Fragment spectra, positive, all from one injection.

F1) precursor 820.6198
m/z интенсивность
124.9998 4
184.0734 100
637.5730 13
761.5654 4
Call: Lipid: PC O-40:6 (C48H86NO7P, [M+H]+). Observed at 21.4 min.
Peak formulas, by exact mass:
  m/z 124.9998 C2H6O4P+
  m/z 184.0734 C5H15NO4P+
  m/z 637.5730 C47H73+

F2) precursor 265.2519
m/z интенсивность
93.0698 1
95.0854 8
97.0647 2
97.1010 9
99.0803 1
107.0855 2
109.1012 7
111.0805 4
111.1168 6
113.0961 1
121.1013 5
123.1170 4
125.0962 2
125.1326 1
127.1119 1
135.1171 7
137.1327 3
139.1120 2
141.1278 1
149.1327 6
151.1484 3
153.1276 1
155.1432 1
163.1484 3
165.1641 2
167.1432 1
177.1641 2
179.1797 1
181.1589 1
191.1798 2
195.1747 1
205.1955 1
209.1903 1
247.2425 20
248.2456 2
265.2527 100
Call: The ion is C18H33O+. Class: Fatty Acyls. Confidence 1.00. Observed at 9.4 min.
Peak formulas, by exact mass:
  m/z 93.0698 C7H9+
  m/z 95.0854 C7H11+
  m/z 97.0647 C6H9O+
  m/z 97.1010 C7H13+
  m/z 107.0855 C8H11+
  m/z 109.1012 C8H13+
  m/z 111.0805 C7H11O+
  m/z 111.1168 C8H15+
  m/z 121.1013 C9H13+
  m/z 123.1170 C9H15+
  m/z 125.0962 C8H13O+
  m/z 125.1326 C9H17+
  m/z 135.1171 C10H15+
  m/z 137.1327 C10H17+
  m/z 139.1120 C9H15O+
  m/z 149.1327 C11H17+
  m/z 151.1484 C11H19+
  m/z 153.1276 C10H17O+
  m/z 155.1432 C10H19O+
  m/z 163.1484 C12H19+
  m/z 165.1641 C12H21+
  m/z 177.1641 C13H21+ loss of C5H12O
  m/z 191.1798 C14H23+ loss of C4H10O
  m/z 247.2425 C18H31+ loss of H2O
  m/z 265.2527 precursor

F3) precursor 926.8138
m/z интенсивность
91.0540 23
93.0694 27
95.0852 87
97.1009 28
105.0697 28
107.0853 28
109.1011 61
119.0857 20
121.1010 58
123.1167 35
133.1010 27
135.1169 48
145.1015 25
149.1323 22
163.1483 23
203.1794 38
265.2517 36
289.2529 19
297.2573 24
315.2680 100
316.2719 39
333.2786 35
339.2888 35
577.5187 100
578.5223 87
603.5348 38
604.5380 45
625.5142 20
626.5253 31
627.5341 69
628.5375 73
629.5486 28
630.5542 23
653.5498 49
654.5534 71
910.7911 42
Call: Level 3: TG 56:5 | C59H104O6 | [M+NH4]+. Observed at 27.8 min.
Peak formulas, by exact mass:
  m/z 91.0540 C7H7+
  m/z 93.0694 C7H9+
  m/z 95.0852 C7H11+
  m/z 97.1009 C7H13+
  m/z 105.0697 C8H9+
  m/z 107.0853 C8H11+
  m/z 109.1011 C8H13+
  m/z 119.0857 C9H11+
  m/z 121.1010 C9H13+
  m/z 123.1167 C9H15+
  m/z 133.1010 C10H13+
  m/z 135.1169 C10H15+
  m/z 145.1015 C11H13+
  m/z 149.1323 C11H17+
  m/z 163.1483 C12H19+
  m/z 203.1794 C15H23+
  m/z 265.2517 C18H33O+
  m/z 289.2529 C20H33O+
  m/z 297.2573 C22H33+
  m/z 315.2680 C22H35O+
  m/z 333.2786 C22H37O2+
  m/z 339.2888 C21H39O3+
  m/z 577.5187 C37H69O4+
  m/z 603.5348 C39H71O4+
  m/z 626.5253 C41H70O4+•
  m/z 627.5341 C41H71O4+
  m/z 629.5486 C41H73O4+
  m/z 653.5498 C43H73O4+

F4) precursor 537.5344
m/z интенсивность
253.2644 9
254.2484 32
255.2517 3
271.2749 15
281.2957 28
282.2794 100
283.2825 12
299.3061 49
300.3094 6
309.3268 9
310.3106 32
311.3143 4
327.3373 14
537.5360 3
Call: The ion is C34H69N2O2+. Confidence 1.00. Observed at 21.2 min.
Peak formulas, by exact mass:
  m/z 253.2644 C16H33N2+
  m/z 254.2484 C16H32NO+
  m/z 271.2749 C16H35N2O+
  m/z 281.2957 C18H37N2+
  m/z 282.2794 C18H36NO+
  m/z 299.3061 C18H39N2O+
  m/z 309.3268 C20H41N2+
  m/z 310.3106 C20H40NO+
  m/z 327.3373 C20H43N2O+
  m/z 537.5360 precursor

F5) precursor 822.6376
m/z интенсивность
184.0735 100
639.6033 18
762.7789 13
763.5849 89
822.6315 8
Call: Level 3: PC O-40:5 | C48H88NO7P | [M+H]+. Observed at 21.6 min.
Peak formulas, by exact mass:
  m/z 184.0735 C5H15NO4P+
  m/z 763.5849 C45H82NO6P+•
  m/z 822.6315 precursor

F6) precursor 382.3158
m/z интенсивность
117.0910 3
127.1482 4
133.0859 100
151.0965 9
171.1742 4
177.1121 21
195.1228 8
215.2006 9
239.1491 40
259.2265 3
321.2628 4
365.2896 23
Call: Likely formula C19H40O6 ([M+NH4]+, ion C19H44NO6+). Confidence 0.99. Observed at 5.4 min.
Peak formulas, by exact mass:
  m/z 127.1482 C9H19+
  m/z 133.0859 C6H13O3+
  m/z 151.0965 C6H15O4+
  m/z 177.1121 C8H17O4+
  m/z 195.1228 C8H19O5+
  m/z 239.1491 C10H23O6+
  m/z 365.2896 C19H41O6+ loss of NH3
Ranked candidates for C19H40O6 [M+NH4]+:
  3,6,9,12,15-Pentaoxatetracosan-1-ol, CCCCCCCCCOCCOCCOCCOCCOCCO, p=41%
  CC(C)CCCCCCOCCOCCOCCOCCOCCO, p=11%
  CCC(C)CCCCCOCCOCCOCCOCCOCCO, p=5%
  CCCCCC(C)CCOCCOCCOCCOCCOCCO, p=4%
  none of these, p=39%

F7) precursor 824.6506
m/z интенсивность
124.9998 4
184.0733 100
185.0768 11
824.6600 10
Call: Level 3: PC O-40:4 | C48H90NO7P | [M+H]+. Observed at 22.8 min.
Peak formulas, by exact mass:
  m/z 124.9998 C2H6O4P+
  m/z 184.0733 C5H15NO4P+
  m/z 824.6600 precursor

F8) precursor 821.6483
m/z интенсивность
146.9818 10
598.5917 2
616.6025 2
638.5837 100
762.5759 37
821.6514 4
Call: Likely formula C46H91N2O6P ([M+Na]+, ion C46H91N2NaO6P+). Class: Sphingolipids. Confidence 0.99. Observed at 22.8 min.
Peak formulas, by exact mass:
  m/z 146.9818 C2H5NaO4P+
  m/z 638.5837 C41H77NNaO2+
  m/z 762.5759 C43H82NNaO6P+ loss of C3H9N
  m/z 821.6514 precursor

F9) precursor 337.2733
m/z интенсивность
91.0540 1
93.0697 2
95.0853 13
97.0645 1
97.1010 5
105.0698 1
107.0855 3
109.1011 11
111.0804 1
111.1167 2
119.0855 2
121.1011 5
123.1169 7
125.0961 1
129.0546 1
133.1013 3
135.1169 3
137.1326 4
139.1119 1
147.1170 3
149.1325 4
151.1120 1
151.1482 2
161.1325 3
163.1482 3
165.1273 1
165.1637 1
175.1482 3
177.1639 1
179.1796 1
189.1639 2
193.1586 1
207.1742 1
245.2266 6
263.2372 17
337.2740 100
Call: The ion is C21H37O3+. Confidence 1.00. Observed at 8.4 min.
Peak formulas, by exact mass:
  m/z 91.0540 C7H7+
  m/z 93.0697 C7H9+
  m/z 95.0853 C7H11+
  m/z 97.0645 C6H9O+
  m/z 97.1010 C7H13+
  m/z 105.0698 C8H9+
  m/z 107.0855 C8H11+
  m/z 109.1011 C8H13+
  m/z 111.0804 C7H11O+
  m/z 111.1167 C8H15+
  m/z 119.0855 C9H11+
  m/z 121.1011 C9H13+
  m/z 123.1169 C9H15+
  m/z 125.0961 C8H13O+
  m/z 129.0546 C6H9O3+
  m/z 133.1013 C10H13+
  m/z 135.1169 C10H15+
  m/z 137.1326 C10H17+
  m/z 139.1119 C9H15O+
  m/z 147.1170 C11H15+
  m/z 149.1325 C11H17+
  m/z 151.1482 C11H19+
  m/z 161.1325 C12H17+
  m/z 163.1482 C12H19+
  m/z 165.1637 C12H21+
  m/z 175.1482 C13H19+
  m/z 177.1639 C13H21+
  m/z 179.1796 C13H23+
  m/z 189.1639 C14H21+
  m/z 193.1586 C13H21O+
  m/z 207.1742 C14H23O+
  m/z 245.2266 C18H29+ loss of C3H8O3
  m/z 263.2372 C18H31O+ loss of C3H6O2
  m/z 337.2740 precursor

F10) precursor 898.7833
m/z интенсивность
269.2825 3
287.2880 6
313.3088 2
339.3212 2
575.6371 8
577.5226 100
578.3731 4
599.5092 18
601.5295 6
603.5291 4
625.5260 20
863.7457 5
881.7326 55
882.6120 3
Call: The ion is C57H104NO6+. Confidence 1.00. Observed at 27.4 min.
Peak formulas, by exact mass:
  m/z 577.5226 C40H67NO+•
  m/z 863.7457 C57H99O5+ loss of H2O + NH3

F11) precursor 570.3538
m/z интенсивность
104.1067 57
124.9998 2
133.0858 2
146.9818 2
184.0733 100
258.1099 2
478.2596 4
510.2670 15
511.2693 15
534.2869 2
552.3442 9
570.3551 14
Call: Lipid LPC 22:5 (C30H52NO7P, [M+H]+); chains and positions are not fixed. Confidence 0.91. Observed at 7.2 min.
Peak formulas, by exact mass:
  m/z 104.1067 C5H14NO+
  m/z 184.0733 C5H15NO4P+
  m/z 552.3442 C30H51NO6P+ loss of H2O
  m/z 570.3551 precursor

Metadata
Organism or sample type: Homo sapiens
Study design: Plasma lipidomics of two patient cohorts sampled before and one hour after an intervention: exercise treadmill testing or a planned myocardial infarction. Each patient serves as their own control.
This injection: extract: modified Folch chloroform/methanol; method: LC-MS positive mode, Orbitrap Velos, CSH column; material: plasma
Dataset: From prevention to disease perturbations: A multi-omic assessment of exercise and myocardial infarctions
